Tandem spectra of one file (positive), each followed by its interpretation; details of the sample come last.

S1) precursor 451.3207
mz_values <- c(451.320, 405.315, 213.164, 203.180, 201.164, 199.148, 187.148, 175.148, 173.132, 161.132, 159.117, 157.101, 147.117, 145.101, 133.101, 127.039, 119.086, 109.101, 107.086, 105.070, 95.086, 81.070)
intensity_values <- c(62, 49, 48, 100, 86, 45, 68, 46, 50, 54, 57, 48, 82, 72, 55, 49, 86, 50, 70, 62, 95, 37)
label <- c("C30H43O3+ precursor", "C29H41O+ loss of CH2O2", "C16H21+", "C15H23+", "C15H21+", "C15H19+", "C14H19+", "C13H19+", "C13H17+", "C12H17+", "C12H15+", "C12H13+", "C11H15+", "C11H13+", "C10H13+", "C6H7O3+", "C9H11+", "C8H13+", "C8H11+", "C8H9+", "C7H11+", "C6H9+")
ID: The ion is C30H43O3+. Estimated probability 1.00. Retention 4.0 min.

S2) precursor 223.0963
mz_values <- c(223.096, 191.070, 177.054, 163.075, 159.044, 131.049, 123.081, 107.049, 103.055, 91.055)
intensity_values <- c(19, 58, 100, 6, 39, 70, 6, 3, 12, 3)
label <- c("C12H15O4+ precursor", "C11H11O3+ loss of CH4O", "C10H9O3+ loss of C2H6O", "C10H11O2+ loss of C2H4O2", "C10H7O2+ loss of C2H8O2", "C9H7O+ loss of C3H8O3", "C8H11O+", NA, "C8H7+", NA)
ID: The ion is C12H15O4+. Estimated probability 1.00. Retention 4.0 min.

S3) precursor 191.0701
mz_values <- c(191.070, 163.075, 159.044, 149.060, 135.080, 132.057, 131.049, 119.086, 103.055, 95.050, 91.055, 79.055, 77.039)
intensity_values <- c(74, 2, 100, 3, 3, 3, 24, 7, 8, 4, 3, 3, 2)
label <- c("C11H11O3+ precursor", NA, "C10H7O2+ loss of CH4O", NA, NA, NA, "C9H7O+ loss of C2H4O2", "C9H11+ loss of C2O3", "C8H7+ loss of C3H4O3", NA, NA, NA, NA)
ID: The ion is C11H11O3+. Estimated probability 1.00. Retention 4.1 min.

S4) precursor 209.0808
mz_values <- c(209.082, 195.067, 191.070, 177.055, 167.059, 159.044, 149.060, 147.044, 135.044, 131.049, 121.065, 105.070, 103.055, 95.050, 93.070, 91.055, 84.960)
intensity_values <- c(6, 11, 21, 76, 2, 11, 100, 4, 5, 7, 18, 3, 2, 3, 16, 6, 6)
label <- c("C11H13O4+ precursor", NA, "C11H11O3+ loss of H2O", "C10H9O3+ loss of CH4O", NA, "C10H7O2+ loss of CH6O2", "C9H9O2+ loss of C2H4O2", NA, "C8H7O2+ loss of C3H6O2", "C9H7O+ loss of C2H6O3", "C8H9O+ loss of C3H4O3", NA, NA, NA, "C7H9+", "C7H7+", NA)
ID: The ion is C11H13O4+. Estimated probability 1.00. Retention 4.1 min.

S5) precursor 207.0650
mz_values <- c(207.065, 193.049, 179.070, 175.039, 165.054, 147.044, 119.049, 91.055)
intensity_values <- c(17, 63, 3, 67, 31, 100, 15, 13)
label <- c("C11H11O4+ precursor", "C10H9O4+ loss of CH2", NA, "C10H7O3+ loss of CH4O", "C9H9O3+ loss of C2H2O", "C9H7O2+ loss of C2H4O2", "C8H7O+ loss of C3H4O3", "C7H7+")
ID: The ion is C11H11O4+. Possibly formed in the source. Estimated probability 1.00. Retention 4.1 min.

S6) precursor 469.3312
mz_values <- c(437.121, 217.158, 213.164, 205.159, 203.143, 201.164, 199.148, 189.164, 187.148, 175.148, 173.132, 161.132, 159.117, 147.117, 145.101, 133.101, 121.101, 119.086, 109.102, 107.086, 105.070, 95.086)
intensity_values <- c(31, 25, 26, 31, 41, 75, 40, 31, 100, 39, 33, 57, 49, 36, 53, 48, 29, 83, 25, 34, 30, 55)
label <- c(NA, "C15H21O+", "C16H21+", "C14H21O+", "C14H19O+", "C15H21+", "C15H19+", "C14H21+", "C14H19+", "C13H19+", "C13H17+", "C12H17+", "C12H15+", "C11H15+", "C11H13+", "C10H13+", "C9H13+", "C9H11+", "C8H13+", "C8H11+", "C8H9+", "C7H11+")
ID: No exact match. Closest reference: Asiatic Acid, CC1CCC2(C(=O)O)CCC3(C)C(=CCC4C5(C)CC(O)C(O)C(C)(CO)C5CCC43C)C2C1C ([M+H-H2O]+ 471.3469), shifted by -2.0157 (-H2). That gives C30H45O4+. The scaffold is a hypothesis. Retention 4.1 min.

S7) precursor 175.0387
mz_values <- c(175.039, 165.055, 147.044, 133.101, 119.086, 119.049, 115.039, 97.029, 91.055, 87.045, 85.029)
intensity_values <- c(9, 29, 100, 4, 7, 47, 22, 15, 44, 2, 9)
label <- c("C10H7O3+ precursor", NA, "C9H7O2+ loss of CO", NA, NA, "C8H7O+ loss of C2O2", NA, NA, "C7H7+ loss of C3O3", NA, NA)
ID: The ion is C10H7O3+. Estimated probability 1.00. May be an in-source fragment of S5. Retention 4.1 min.

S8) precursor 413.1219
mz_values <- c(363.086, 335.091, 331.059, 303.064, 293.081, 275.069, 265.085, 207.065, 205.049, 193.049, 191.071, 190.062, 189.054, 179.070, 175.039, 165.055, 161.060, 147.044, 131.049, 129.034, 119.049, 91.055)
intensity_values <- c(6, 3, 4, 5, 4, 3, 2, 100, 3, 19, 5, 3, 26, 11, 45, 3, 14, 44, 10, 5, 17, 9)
label <- c("C21H15O6+ loss of CH6O2", NA, NA, NA, NA, NA, NA, "C11H11O4+", NA, "C10H9O4+", "C11H11O3+", NA, "C11H9O3+", "C10H11O3+", "C10H7O3+", NA, "C10H9O2+", "C9H7O2+", "C9H7O+", "C9H5O+", "C8H7O+", "C7H7+")
ID: The ion is C22H21O8+. Estimated probability 0.98. Retention 4.1 min.

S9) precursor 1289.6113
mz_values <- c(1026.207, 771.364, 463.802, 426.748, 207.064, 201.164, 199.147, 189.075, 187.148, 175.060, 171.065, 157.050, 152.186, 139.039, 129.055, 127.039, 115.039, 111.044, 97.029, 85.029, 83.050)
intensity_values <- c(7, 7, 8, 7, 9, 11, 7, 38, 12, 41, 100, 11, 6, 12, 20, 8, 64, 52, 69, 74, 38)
label <- c(NA, "C34H59O19+", NA, NA, NA, "C15H21+", "C15H19+", "C8H13O5+", "C14H19+", "C7H11O5+", "C8H11O4+", "C7H9O4+", NA, "C7H7O3+", "C6H9O3+", "C6H7O3+", "C5H7O3+", "C6H7O2+", "C5H5O2+", "C4H5O2+", "C5H7O+")
ID: The ion is C62H97O28+. Class: Prenol lipids. Estimated probability 0.98. Retention 4.1 min.

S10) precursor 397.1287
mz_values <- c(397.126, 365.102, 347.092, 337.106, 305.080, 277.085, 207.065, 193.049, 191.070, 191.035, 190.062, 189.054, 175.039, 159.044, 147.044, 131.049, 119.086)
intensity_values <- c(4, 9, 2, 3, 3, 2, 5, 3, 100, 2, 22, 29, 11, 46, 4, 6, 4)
label <- c("C22H21O7+ precursor", "C21H17O6+ loss of CH4O", NA, NA, NA, NA, "C11H11O4+", NA, "C11H11O3+", NA, "C11H10O3+•", "C11H9O3+", "C10H7O3+", "C10H7O2+", NA, "C9H7O+", "C9H11+")
ID: The ion is C22H21O7+. Estimated probability 0.99. Retention 4.1 min.

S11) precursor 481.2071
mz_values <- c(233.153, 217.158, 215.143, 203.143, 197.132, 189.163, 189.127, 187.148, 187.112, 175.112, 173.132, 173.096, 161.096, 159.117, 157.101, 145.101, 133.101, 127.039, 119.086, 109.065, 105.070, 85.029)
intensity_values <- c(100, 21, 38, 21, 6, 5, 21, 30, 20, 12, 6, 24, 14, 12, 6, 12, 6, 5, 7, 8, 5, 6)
label <- c("C15H21O2+", "C15H21O+", "C15H19O+", "C14H19O+", "C15H17+", "C14H21+", "C13H17O+", "C14H19+", "C13H15O+", "C12H15O+", "C13H17+", "C12H13O+", "C11H13O+", "C12H15+", "C12H13+", "C11H13+", "C10H13+", "C6H7O3+", "C9H11+", "C7H9O+", "C8H9+", "C4H5O2+")
ID: The ion is C24H33O10+. Class: Prenol lipids. Estimated probability 0.99. Retention 4.1 min.

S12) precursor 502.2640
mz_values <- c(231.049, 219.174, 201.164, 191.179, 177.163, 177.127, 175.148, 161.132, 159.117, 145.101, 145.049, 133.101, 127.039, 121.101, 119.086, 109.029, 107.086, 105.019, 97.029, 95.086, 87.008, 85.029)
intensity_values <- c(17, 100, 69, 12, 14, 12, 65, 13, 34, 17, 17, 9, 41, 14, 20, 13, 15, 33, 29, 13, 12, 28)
label <- c("C9H11O7+", "C15H23O+", "C15H21+", "C14H23+", "C13H21+", "C12H17O+", "C13H19+", "C12H17+", "C12H15+", "C11H13+", "C6H9O4+", "C10H13+", "C6H7O3+", "C9H13+", "C9H11+", "C6H5O2+", "C8H11+", "C3H5O4+", "C5H5O2+", "C7H11+", "C3H3O3+", "C4H5O2+")
ID: Likely formula C24H36O10 ([M+NH4]+, ion C24H40NO10+). Class: Prenol lipids. Estimated probability 0.99. Retention 4.1 min.

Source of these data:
Organism: Stachytarpheta cayennensis
Instrument: Q Exactive
Latitude and longitude as deposited: 21.62 N, 158.02 W
Extract: methanol-water (4:1)
Material: plant
Method: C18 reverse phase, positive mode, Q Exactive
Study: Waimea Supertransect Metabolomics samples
